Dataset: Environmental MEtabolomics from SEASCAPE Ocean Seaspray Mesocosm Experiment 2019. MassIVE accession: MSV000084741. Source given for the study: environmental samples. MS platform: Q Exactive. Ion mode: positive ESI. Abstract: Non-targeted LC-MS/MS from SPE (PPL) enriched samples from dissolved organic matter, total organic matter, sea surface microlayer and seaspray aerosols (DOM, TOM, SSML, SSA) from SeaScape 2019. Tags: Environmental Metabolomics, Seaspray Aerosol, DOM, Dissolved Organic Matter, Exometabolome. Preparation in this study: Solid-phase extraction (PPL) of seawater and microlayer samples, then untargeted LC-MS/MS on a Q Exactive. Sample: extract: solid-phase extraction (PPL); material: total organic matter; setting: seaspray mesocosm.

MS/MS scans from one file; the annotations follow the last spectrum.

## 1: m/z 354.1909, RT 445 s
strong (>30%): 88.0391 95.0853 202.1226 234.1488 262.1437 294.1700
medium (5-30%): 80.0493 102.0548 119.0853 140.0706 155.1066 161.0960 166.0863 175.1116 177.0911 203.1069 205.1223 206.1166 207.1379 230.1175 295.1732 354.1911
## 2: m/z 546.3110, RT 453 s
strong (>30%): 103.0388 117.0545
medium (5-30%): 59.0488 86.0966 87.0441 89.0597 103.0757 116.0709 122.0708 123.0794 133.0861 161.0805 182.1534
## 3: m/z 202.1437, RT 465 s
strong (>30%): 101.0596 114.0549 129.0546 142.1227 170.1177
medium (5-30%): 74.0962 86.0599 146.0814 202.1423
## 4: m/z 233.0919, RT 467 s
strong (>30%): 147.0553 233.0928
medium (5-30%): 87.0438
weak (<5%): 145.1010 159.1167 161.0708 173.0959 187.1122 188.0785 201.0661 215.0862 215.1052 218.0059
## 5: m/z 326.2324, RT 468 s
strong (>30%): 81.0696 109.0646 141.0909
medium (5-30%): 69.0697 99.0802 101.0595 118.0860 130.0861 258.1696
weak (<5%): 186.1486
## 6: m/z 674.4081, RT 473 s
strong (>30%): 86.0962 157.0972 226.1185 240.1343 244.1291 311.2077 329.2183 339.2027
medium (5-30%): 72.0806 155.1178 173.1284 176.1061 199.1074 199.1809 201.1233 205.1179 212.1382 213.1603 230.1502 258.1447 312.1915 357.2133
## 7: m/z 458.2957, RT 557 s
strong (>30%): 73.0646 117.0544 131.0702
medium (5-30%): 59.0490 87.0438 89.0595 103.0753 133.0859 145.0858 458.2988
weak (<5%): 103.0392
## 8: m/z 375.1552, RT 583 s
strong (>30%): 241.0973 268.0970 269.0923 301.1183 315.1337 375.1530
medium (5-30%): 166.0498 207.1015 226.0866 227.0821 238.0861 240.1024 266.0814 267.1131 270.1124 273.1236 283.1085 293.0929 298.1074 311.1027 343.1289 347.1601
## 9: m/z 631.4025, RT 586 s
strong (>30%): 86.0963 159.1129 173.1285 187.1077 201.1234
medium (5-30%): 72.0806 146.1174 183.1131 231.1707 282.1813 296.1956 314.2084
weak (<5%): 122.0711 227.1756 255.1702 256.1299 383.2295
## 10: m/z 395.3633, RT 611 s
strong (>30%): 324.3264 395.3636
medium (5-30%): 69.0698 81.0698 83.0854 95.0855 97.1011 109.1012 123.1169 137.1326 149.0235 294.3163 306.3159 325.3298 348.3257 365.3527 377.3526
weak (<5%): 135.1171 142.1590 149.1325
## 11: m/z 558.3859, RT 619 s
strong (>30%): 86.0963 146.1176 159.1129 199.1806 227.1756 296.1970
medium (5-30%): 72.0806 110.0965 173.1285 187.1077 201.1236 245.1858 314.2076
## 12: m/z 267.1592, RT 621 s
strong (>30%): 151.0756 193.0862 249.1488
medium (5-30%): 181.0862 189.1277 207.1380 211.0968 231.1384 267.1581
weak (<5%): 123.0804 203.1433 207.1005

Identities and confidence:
1 (354.1909): C18H28NO6+; most likely C18H27NO6 as [M+H]+. No structure assigned.
Peak assignments: 354.1911 = precursor; 294.1700 = C16H24NO4+; 262.1437 = C15H20NO3+; 234.1488 = C14H20NO2+; 207.1379 = C13H19O2+; 206.1166 = C12H16NO2+; 205.1223 = C13H17O2+; 203.1069 = C13H15O2+; 202.1226 = C13H16NO+; 177.0911 = C11H13O2+; 175.1116 = C12H15O+; 166.0863 = C9H12NO2+; 161.0960 = C11H13O+; 155.1066 = C9H15O2+; 140.0706 = C7H10NO2+; 119.0853 = C9H11+; 102.0548 = C4H8NO2+; 95.0853 = C7H11+; 88.0391 = C3H6NO2+; 80.0493 = C5H6N+
Structure candidates for C18H27NO6 [M+H]+, most likely first: COC(=O)CC1C(C(C)=CC=CC(C)C(=O)OC)CNC1C(=O)OC (in silico): 0.14; not listed: 0.86
2 (546.3110): C23H48NO13+; most likely C23H44O13 as [M+NH4]+. No structure assigned.
Peak assignments: 182.1534 = C11H20NO+; 161.0805 = C7H13O4+; 133.0861 = C6H13O3+; 117.0545 = C5H9O3+; 103.0757 = C5H11O2+; 103.0388 = C4H7O3+; 89.0597 = C4H9O2+; 87.0441 = C4H7O2+; 59.0488 = C3H7O+
Structure candidates for C23H44O13 [M+NH4]+, most likely first: CCOC(=O)COCCOCCOCCOCCOCCOCCOCCOCCOCC(=O)OC (in silico): 0.13; COC(=O)CCOCCOCCOCCOCCOCCOCCOCCOCCOCC(=O)OC: 0.08; COC(=O)COCCOCCOCCOCCOCCOCCOCCOCCOCCOC(C)=O: 0.06; CCOC(=O)CCOCCOCCOCCOCCOCCOCCOCCOCCOCC(=O)O: 0.04; COC(=O)CCOCCOCCOCCOCCOCCOCCOCCOCCOCCC(=O)O: 0.03; not listed: 0.66
3 (202.1437): C10H20NO3+; most likely C10H19NO3 as [M+H]+. No structure assigned. Class: Fatty Acyls.
Peak assignments: 202.1423 = precursor; 170.1177 = C9H16NO2+; 146.0814 = C6H12NO3+; 142.1227 = C8H16NO+; 129.0546 = C6H9O3+; 114.0549 = C5H8NO2+; 101.0596 = C5H9O2+; 86.0599 = C4H8NO+; 74.0962 = C4H12N+
Structure candidates for C10H19NO3 [M+H]+, most likely first: CCCCNC(=O)CCCC(=O)OC (in silico): 0.06; COC(=O)CCCC(=O)NCC(C)C (in silico): 0.05; not listed: 0.89
4 (233.0919): C12H13N2O3+; most likely C12H12N2O3 as [M+H]+. No structure assigned.
Peak assignments: 233.0928 = precursor; 201.0661 = C11H9N2O2+; 161.0708 = C9H9N2O+; 147.0553 = C8H7N2O+; 145.1010 = C11H13+; 87.0438 = C4H7O2+
Structure candidates for C12H12N2O3 [M+H]+, most likely first: methyl 3-(4-oxoquinazolin-3-yl)propanoate, COC(=O)CCn1cnc2ccccc2c1=O: 0.23; not listed: 0.77
5 (326.2324): The ion is C18H32NO4+.
Peak assignments: 258.1696 = C13H24NO4+; 186.1486 = C10H20NO2+; 141.0909 = C8H13O2+; 130.0861 = C6H12NO2+; 118.0860 = C5H12NO2+; 109.0646 = C7H9O+; 101.0595 = C5H9O2+; 99.0802 = C6H11O+; 81.0696 = C6H9+; 69.0697 = C5H9+
6 (674.4081): The ion is C30H56N7O10+.
Peak assignments: 357.2133 = C16H29N4O5+; 339.2027 = C16H27N4O4+; 329.2183 = C15H29N4O4+; 312.1915 = C15H26N3O4+; 311.2077 = C15H27N4O3+; 258.1447 = C11H20N3O4+; 244.1291 = C10H18N3O4+; 240.1343 = C11H18N3O3+; 230.1502 = C10H20N3O3+; 226.1185 = C10H16N3O3+; 213.1603 = C11H21N2O2+; 205.1179 = C8H17N2O4+; 201.1233 = C9H17N2O3+; 199.1809 = C11H23N2O+; 199.1074 = C9H15N2O3+; 176.1061 = C11H14NO+; 173.1284 = C8H17N2O2+; 157.0972 = C7H13N2O2+; 155.1178 = C8H15N2O+; 86.0962 = C5H12N+; 72.0806 = C4H10N+
7 (458.2957): C20H44NO10+; most likely C20H40O10 as [M+NH4]+. No structure assigned.
Peak assignments: 458.2988 = precursor; 145.0858 = C7H13O3+; 133.0859 = C6H13O3+; 131.0702 = C6H11O3+; 117.0544 = C5H9O3+; 103.0753 = C5H11O2+; 103.0392 = C4H7O3+; 89.0595 = C4H9O2+; 87.0438 = C4H7O2+; 73.0646 = C4H9O+; 59.0490 = C3H7O+
8 (375.1552): C19H23N2O6+; most likely C19H22N2O6 as [M+H]+. No structure assigned.
Peak assignments: 375.1530 = precursor; 347.1601 = C18H23N2O5+; 343.1289 = C18H19N2O5+; 315.1337 = C17H19N2O4+; 311.1027 = C17H15N2O4+; 301.1183 = C16H17N2O4+; 298.1074 = C17H16NO4+; 293.0929 = C17H13N2O3+; 283.1085 = C16H15N2O3+; 273.1236 = C15H17N2O3+; 270.1124 = C16H16NO3+; 269.0923 = C15H13N2O3+; 268.0970 = C16H14NO3+; 267.1131 = C16H15N2O2+; 266.0814 = C16H12NO3+; 241.0973 = C14H13N2O2+; 240.1024 = C15H14NO2+; 238.0861 = C15H12NO2+; 227.0821 = C13H11N2O2+; 226.0866 = C14H12NO2+; 207.1015 = C12H15O3+; 166.0498 = C8H8NO3+
9 (631.4025): C29H55N6O9+; most likely C29H54N6O9 as [M+H]+. No structure assigned. Class: Carboxylic acids and derivatives.
Peak assignments: 383.2295 = C18H31N4O5+; 282.1813 = C14H24N3O3+; 256.1299 = C11H18N3O4+; 255.1702 = C13H23N2O3+; 231.1707 = C11H23N2O3+; 227.1756 = C12H23N2O2+; 201.1234 = C9H17N2O3+; 187.1077 = C8H15N2O3+; 183.1131 = C9H15N2O2+; 173.1285 = C8H17N2O2+; 159.1129 = C7H15N2O2+; 146.1174 = C7H16NO2+; 122.0711 = C6H8N3+; 86.0963 = C5H12N+; 72.0806 = C4H10N+
10 (395.3633): Tentative composition C24H47N2O2+.
Peak assignments: 395.3636 = precursor; 377.3526 = C24H45N2O+; 365.3527 = C23H45N2O+; 348.3257 = C23H42NO+; 324.3264 = C21H42NO+; 306.3159 = C21H40N+; 294.3163 = C20H40N+; 149.1325 = C11H17+; 142.1590 = C9H20N+; 137.1326 = C10H17+; 135.1171 = C10H15+; 123.1169 = C9H15+; 109.1012 = C8H13+; 97.1011 = C7H13+; 95.0855 = C7H11+; 83.0854 = C6H11+; 81.0698 = C6H9+; 69.0698 = C5H9+
11 (558.3859): C27H52N5O7+; most likely C27H51N5O7 as [M+H]+. No structure assigned.
Peak assignments: 314.2076 = C15H28N3O4+; 296.1970 = C15H26N3O3+; 245.1858 = C12H25N2O3+; 227.1756 = C12H23N2O2+; 201.1236 = C9H17N2O3+; 199.1806 = C11H23N2O+; 187.1077 = C8H15N2O3+; 173.1285 = C8H17N2O2+; 159.1129 = C7H15N2O2+; 146.1176 = C7H16NO2+; 110.0965 = C7H12N+; 86.0963 = C5H12N+; 72.0806 = C4H10N+
12 (267.1592): The ion is C15H23O4+.
Peak assignments: 267.1581 = precursor; 249.1488 = C15H21O3+; 231.1384 = C15H19O2+; 211.0968 = C11H15O4+; 207.1380 = C13H19O2+; 203.1433 = C14H19O+; 193.0862 = C11H13O3+; 189.1277 = C13H17O+; 181.0862 = C10H13O3+; 151.0756 = C9H11O2+; 123.0804 = C8H11O+
